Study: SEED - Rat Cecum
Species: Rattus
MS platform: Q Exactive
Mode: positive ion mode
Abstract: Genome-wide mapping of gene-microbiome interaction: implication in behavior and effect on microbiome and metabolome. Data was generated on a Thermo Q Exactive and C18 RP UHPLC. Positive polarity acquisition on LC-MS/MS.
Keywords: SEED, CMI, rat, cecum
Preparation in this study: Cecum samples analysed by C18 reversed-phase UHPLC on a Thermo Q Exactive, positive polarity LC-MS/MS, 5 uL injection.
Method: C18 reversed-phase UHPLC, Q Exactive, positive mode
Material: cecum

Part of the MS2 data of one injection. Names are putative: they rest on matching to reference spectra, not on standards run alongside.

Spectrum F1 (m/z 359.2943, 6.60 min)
67.055 [17%] [C5H7+]
81.070 [59%] [C6H9+]
93.070 [30%] [C7H9+]
95.085 [69%] [C7H11+]
107.085 [38%] [C8H11+]
109.101 [46%] [C8H13+]
121.101 [62%] [C9H13+]
123.117 [17%] [C9H15+]
133.101 [17%] [C10H13+]
135.117 [90%] [C10H15+]
149.132 [63%] [C11H17+]
163.148 [29%] [C12H19+]
177.127 [17%] [C12H17O+]
177.164 [16%] [C13H21+]
181.122 [15%] [C11H17O2+]
195.138 [27%] [C12H19O2+]
249.185 [19%] [C16H25O2+]
359.294 [100%] [C24H39O2+ precursor]
Result: Putatively Lithocholic acid (C24H40O3, [M+H-H2O]+): CC(CCC(=O)O)C1CCC2C3CCC4CC(O)CCC4(C)C3CCC12C

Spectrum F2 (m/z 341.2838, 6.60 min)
81.070 [11%] [C6H9+]
95.085 [16%] [C7H11+]
107.085 [9%] [C8H11+]
109.101 [14%] [C8H13+]
119.086 [8%] [C9H11+]
121.101 [8%] [C9H13+]
135.117 [15%] [C10H15+]
145.101 [9%] [C11H13+]
149.133 [12%] [C11H17+]
159.117 [11%] [C12H15+]
161.132 [9%] [C12H17+]
175.148 [8%] [C13H19+]
187.148 [9%] [C14H19+]
199.148 [13%] [C15H19+]
213.164 [12%] [C16H21+]
267.211 [8%] [C20H27+ (C4H10O lost)]
323.273 [74%] [C24H35+ (H2O lost)]
341.284 [100%] [C24H37O+ precursor]
Result: The ion is C24H37O+. Class: Steroids and steroid derivatives.
Structure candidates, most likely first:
  CC(CCC=O)C1CCC2C3CCC4CC(O)CCC4(C)C3=CCC12C as [M+H-H2O]+ (0.04)
  CC(=O)CCCC1CCC2C3CC=C4CC(O)CCC4(C)C3CCC12C as [M+H-H2O]+ (0.03)
  Lithocholic acid, CC(CCC(=O)O)C1CCC2C3CCC4CC(O)CCC4(C)C3CCC12C as [M+H-2H2O]+ (0.03)
  other (0.90)

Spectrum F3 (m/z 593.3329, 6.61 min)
180.102 [59%] [C10H14NO2+]
301.154 [100%] [C17H21N2O3+]
302.157 [15%]
396.241 [4%]
Result: Likely formula C33H44N4O6 ([M+H]+, ion C33H45N4O6+). Class: Tetrapyrroles and derivatives.
Structure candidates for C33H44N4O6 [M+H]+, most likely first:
  Urobilinogen, CCC1=C(C)C(Cc2[nH]c(Cc3[nH]c(CC4NC(=O)C(C)=C4CC)c(C)c3CCC(=O)O)c(CCC(=O)O)c2C)NC1=O (0.30)
  other (0.70)

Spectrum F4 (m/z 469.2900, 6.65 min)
98.984 [51%] [H4O4P+]
155.010 [100%] [C3H8O5P+]
173.021 [10%] [C3H10O6P+]
229.047 [5%] [C6H14O7P+]
Result: Lipid LPG O-16:1 (C22H45O8P, [M+H]+); chains and positions are not fixed.

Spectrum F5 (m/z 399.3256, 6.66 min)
81.070 [29%] [C6H9+]
95.085 [30%] [C7H11+]
107.085 [26%] [C8H11+]
109.101 [29%] [C8H13+]
121.101 [25%] [C9H13+]
123.117 [13%] [C9H15+]
133.101 [19%] [C10H13+]
135.116 [31%] [C10H15+]
147.117 [22%] [C11H15+]
149.133 [19%] [C11H17+]
161.132 [38%] [C12H17+]
175.148 [17%] [C13H19+]
189.164 [15%] [C14H21+]
199.073 [16%]
215.180 [22%] [C16H23+]
289.215 [13%] [C19H29O2+]
317.247 [16%] [C21H33O2+ (C6H10 lost)]
399.325 [100%] [C27H43O2+ precursor]
Result: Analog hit: ChenoDeoxyCholic acid | CC(CCC(=O)O)C1CCC2C3C(O)CC4CC(O)CCC4(C)C3CCC12C | [M+H-2H2O]+ | delta +42.0470 | +C3H6. (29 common, 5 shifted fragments) Ion formula C27H43O2+. The formula is firmer than the structure.

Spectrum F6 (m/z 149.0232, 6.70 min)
65.039 [4%] [C5H5+ (C3O3 lost)]
67.055 [1%]
79.054 [2%]
81.070 [6%]
93.034 [2%] [C6H5O+ (C2O2 lost)]
93.070 [9%]
107.085 [7%]
121.028 [21%] [C7H5O2+ (CO lost)]
121.101 [4%]
149.023 [100%] [C8H5O3+ precursor]
Result: The ion is C8H5O3+.

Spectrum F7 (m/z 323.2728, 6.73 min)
81.070 [8%] [C6H9+]
95.085 [6%] [C7H11+]
107.086 [6%] [C8H11+]
109.101 [7%] [C8H13+]
121.101 [5%] [C9H13+]
135.117 [7%] [C10H15+]
145.101 [5%] [C11H13+]
159.117 [6%] [C12H15+]
161.132 [7%] [C12H17+]
187.148 [7%] [C14H19+]
199.148 [5%] [C15H19+]
201.164 [5%] [C15H21+]
213.164 [13%] [C16H21+]
215.179 [5%] [C16H23+]
227.179 [9%] [C17H23+ (C7H12 lost)]
229.196 [5%] [C17H25+ (C7H10 lost)]
241.196 [5%] [C18H25+ (C6H10 lost)]
323.273 [100%] [C24H35+ precursor]
Result: The ion is C24H35+.

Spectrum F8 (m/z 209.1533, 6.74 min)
81.070 [19%] [C6H9+]
84.960 [24%]
93.070 [21%] [C7H9+]
95.085 [78%] [C7H11+]
101.060 [6%] [C5H9O2+]
107.085 [44%] [C8H11+]
109.101 [25%] [C8H13+]
117.959 [11%]
121.101 [7%] [C9H13+ (C4H8O2 lost)]
135.080 [9%] [C9H11O+ (C4H10O lost)]
143.996 [6%]
147.117 [9%] [C11H15+ (C2H6O2 lost)]
149.133 [100%] [C11H17+ (C2H4O2 lost)]
153.092 [9%] [C9H13O2+ (C4H8 lost)]
163.148 [7%] [C12H19+ (CH2O2 lost)]
173.132 [12%] [C13H17+ (2 H2O lost)]
191.143 [35%] [C13H19O+ (H2O lost)]
209.153 [44%] [C13H21O2+ precursor]
Result: The ion is C13H21O2+.

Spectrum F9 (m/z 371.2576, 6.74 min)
56.034 [3%]
81.070 [31%] [C6H9+]
91.057 [19%]
107.086 [4%] [C8H11+]
112.989 [4%]
121.101 [5%] [C9H13+]
133.102 [4%] [C10H13+]
135.117 [6%] [C10H15+]
152.981 [4%]
235.169 [5%] [C15H23O2+]
371.256 [100%] [C24H35O3+ precursor]
Result: The ion is C24H35O3+.

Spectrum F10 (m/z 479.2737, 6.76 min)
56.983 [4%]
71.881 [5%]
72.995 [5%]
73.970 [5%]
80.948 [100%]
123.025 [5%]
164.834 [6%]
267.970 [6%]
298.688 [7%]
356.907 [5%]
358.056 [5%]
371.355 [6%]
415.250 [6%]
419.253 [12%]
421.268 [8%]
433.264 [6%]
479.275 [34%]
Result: No annotation.

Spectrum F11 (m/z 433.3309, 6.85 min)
147.118 [9%] [C11H15+]
159.118 [5%] [C12H15+]
161.133 [5%] [C12H17+]
255.210 [63%] [C19H27+]
273.221 [100%] [C19H29O+]
274.226 [10%]
357.280 [4%] [C24H37O2+ (C3H8O2 lost)]
415.320 [24%] [C27H43O3+ (H2O lost)]
433.331 [13%] [C27H45O4+ precursor]
Result: Likely formula C27H44O4 ([M+H]+, ion C27H45O4+).

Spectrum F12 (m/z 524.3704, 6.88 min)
60.081 [5%] [C3H10N+]
86.096 [21%] [C5H12N+]
104.107 [76%] [C5H14NO+]
184.073 [100%] [C5H15NO4P+]
279.253 [4%]
524.369 [6%] [C26H55NO7P+ precursor]
Result: LPC 18:0, C26H54NO7P, [M+H]+; lysophosphatidylcholine by its class-specific fragments.

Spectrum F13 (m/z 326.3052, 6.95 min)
57.036 [5%]
60.045 [46%] [C2H6NO+]
67.055 [13%] [C5H7+]
80.948 [8%]
81.070 [11%] [C6H9+]
95.016 [12%]
95.086 [14%] [C7H11+]
102.055 [6%] [C4H8NO2+]
142.061 [6%]
266.284 [15%] [C18H36N+ (C2H4O2 lost)]
284.293 [10%]
308.294 [9%] [C20H38NO+ (H2O lost)]
326.304 [100%] [C20H40NO2+ precursor]
Result: The ion is C20H40NO2+.

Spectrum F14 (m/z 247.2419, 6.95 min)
67.055 [11%] [C5H7+]
68.969 [5%]
69.070 [5%] [C5H9+]
79.054 [10%] [C6H7+]
81.070 [30%] [C6H9+]
83.085 [6%] [C6H11+]
93.070 [29%] [C7H9+]
95.086 [39%] [C7H11+]
107.085 [30%] [C8H11+]
109.102 [27%] [C8H13+]
121.101 [42%] [C9H13+]
124.087 [6%]
135.117 [45%] [C10H15+]
149.132 [31%] [C11H17+ (C7H14 lost)]
163.149 [20%] [C12H19+ (C6H12 lost)]
177.164 [11%] [C13H21+ (C5H10 lost)]
191.179 [9%] [C14H23+ (C4H8 lost)]
247.242 [100%] [C18H31+ precursor]
Result: The ion is C18H31+.

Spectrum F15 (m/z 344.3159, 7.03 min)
60.045 [55%] [C2H6NO+]
67.054 [10%] [C5H7+]
70.065 [8%] [C4H8N+]
81.070 [10%] [C6H9+]
95.085 [13%] [C7H11+]
97.101 [8%] [C7H13+]
109.101 [9%] [C8H13+]
123.116 [6%] [C9H15+]
125.841 [6%]
202.187 [7%]
243.118 [6%]
266.284 [25%] [C18H36N+ (C2H6O3 lost)]
284.294 [23%] [C18H38NO+ (C2H4O2 lost)]
326.305 [100%] [C20H40NO2+ (H2O lost)]
327.310 [12%]
Result: Lipid Cer 20:0;O2 (C20H41NO3, [M+H]+); chains and positions are not fixed.

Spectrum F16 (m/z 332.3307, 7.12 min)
58.066 [18%] [C3H8N+]
67.930 [4%]
85.917 [4%]
91.054 [51%] [C7H7+]
126.009 [4%]
240.269 [21%] [C16H34N+ (C7H8 lost)]
332.331 [100%] [C23H42N+ precursor]
Result: Benzyl-dimethyl-tetradecylammonium, CCCCCCCCCCCCCC[N+](C)(C)Cc1ccccc1 or a close isomer (C23H42N, [M]+).
Structure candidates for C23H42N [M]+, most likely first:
  Benzyl-dimethyl-tetradecylammonium, CCCCCCCCCCCCCC[N+](C)(C)Cc1ccccc1 (0.95)
  other (0.05)

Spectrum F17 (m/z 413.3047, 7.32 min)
81.070 [9%] [C6H9+]
93.070 [9%] [C7H9+]
95.086 [9%] [C7H11+]
97.064 [5%] [C6H9O+]
97.101 [8%] [C7H13+]
107.086 [8%] [C8H11+]
121.101 [8%] [C9H13+]
135.117 [28%] [C10H15+]
147.080 [5%] [C10H11O+]
149.133 [8%] [C11H17+]
159.117 [6%] [C12H15+]
161.096 [12%] [C11H13O+]
175.111 [17%] [C12H15O+]
195.156 [6%]
277.215 [35%] [C18H29O2+]
367.300 [10%] [C26H39O+ (CH2O2 lost)]
395.294 [7%] [C27H39O2+ (H2O lost)]
413.304 [100%] [C27H41O3+ precursor]
Result: The ion is C27H41O3+.

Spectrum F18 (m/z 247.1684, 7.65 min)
124.087 [14%]
133.101 [13%] [C10H13+]
145.101 [6%] [C11H13+]
201.164 [100%] [C15H21+ (CH2O2 lost)]
247.170 [14%] [C16H23O2+ precursor]
Result: Likely formula C16H22O2 ([M+H]+, ion C16H23O2+).
Structure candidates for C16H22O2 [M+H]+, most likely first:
  2-[4-[(1R,2R)-2-methylcyclohexyl]phenyl]propanoic acid, CC(C(=O)O)c1ccc(C2CCCCC2C)cc1 (0.12)
  other (0.88)

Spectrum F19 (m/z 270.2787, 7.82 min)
57.070 [15%] [C4H9+]
68.912 [5%]
71.086 [31%] [C5H11+]
121.153 [6%]
158.154 [27%] [C9H20NO+]
216.105 [6%]
270.279 [100%] [C17H36NO+ precursor]
Result: Likely formula C17H35NO ([M+H]+, ion C17H36NO+).
Structure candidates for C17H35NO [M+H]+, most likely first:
  N,N-bis(2-ethylhexyl)formamide, CCCCC(CC)CN(C=O)CC(CC)CCCC (0.28)
  N,N-dioctylformamide, CCCCCCCCN(C=O)CCCCCCCC (0.06)
  N-octylnonanamide, CCCCCCCCNC(=O)CCCCCCCC (0.04)
  other (0.62)

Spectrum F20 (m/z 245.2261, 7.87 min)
81.070 [14%] [C6H9+]
91.054 [7%] [C7H7+]
93.070 [10%] [C7H9+]
95.085 [11%] [C7H11+]
107.086 [8%] [C8H11+]
108.964 [7%]
109.101 [7%] [C8H13+]
119.086 [27%] [C9H11+]
121.101 [11%] [C9H13+]
131.103 [8%]
133.101 [39%] [C10H13+]
135.117 [11%] [C10H15+]
147.117 [30%] [C11H15+ (C7H14 lost)]
161.132 [25%] [C12H17+ (C6H12 lost)]
175.148 [32%] [C13H19+ (C5H10 lost)]
180.906 [7%]
245.226 [100%] [C18H29+ precursor]
Result: The ion is C18H29+.

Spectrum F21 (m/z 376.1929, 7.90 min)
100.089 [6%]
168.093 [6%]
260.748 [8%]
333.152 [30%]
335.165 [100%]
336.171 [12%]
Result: No confident match or formula.

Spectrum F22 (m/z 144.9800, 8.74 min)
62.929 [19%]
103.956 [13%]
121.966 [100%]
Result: Unassigned.

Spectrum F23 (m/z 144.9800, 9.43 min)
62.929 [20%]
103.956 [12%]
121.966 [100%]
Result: Unassigned.

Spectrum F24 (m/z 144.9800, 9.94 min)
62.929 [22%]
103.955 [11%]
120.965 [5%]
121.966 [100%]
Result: No confident match or formula.

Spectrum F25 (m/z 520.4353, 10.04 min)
57.070 [19%] [C4H9+]
71.086 [7%] [C5H11+]
89.998 [5%]
107.049 [5%] [C7H7O+]
139.128 [5%]
149.060 [11%] [C9H9O2+]
177.054 [100%] [C10H9O3+]
286.801 [5%]
476.114 [6%]
Result: Likely formula C32H54O4 ([M+NH4]+, ion C32H58NO4+).

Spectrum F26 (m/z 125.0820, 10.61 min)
83.060 [3%] [C4H7N2+ (CH2N2 lost)]
84.045 [4%]
84.056 [7%] [C3H6N3+ (C2H3N lost)]
116.972 [3%]
125.082 [100%] [C5H9N4+ precursor]
Result: The ion is C5H9N4+.

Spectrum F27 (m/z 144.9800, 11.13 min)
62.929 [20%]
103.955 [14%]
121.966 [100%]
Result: Not annotated.

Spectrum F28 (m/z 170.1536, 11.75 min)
60.045 [21%] [C2H6NO+]
62.982 [4%]
69.070 [37%] [C5H9+]
72.045 [11%] [C3H6NO+ (C7H14 lost)]
89.071 [19%]
92.049 [11%]
93.057 [15%]
111.117 [14%] [C8H15+ (C2H5NO lost)]
128.143 [100%] [C8H18N+ (C2H2O lost)]
146.961 [10%]
170.154 [67%] [C10H20NO+ precursor]
Result: The ion is C10H20NO+.

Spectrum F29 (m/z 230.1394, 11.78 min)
53.931 [1%]
54.913 [1%]
54.987 [1%]
58.066 [3%] [C3H8N+]
82.065 [1%] [C5H8N+]
107.061 [2%] [C6H7N2+]
124.087 [8%] [C6H10N3+]
148.087 [13%] [C8H10N3+ (C4H6N2 lost)]
149.071 [2%]
189.114 [8%] [C10H13N4+ (C2H3N lost)]
190.098 [2%]
211.126 [3%]
213.113 [2%] [C12H13N4+ (NH3 lost)]
230.140 [100%] [C12H16N5+ precursor]
Result: The ion is C12H16N5+.
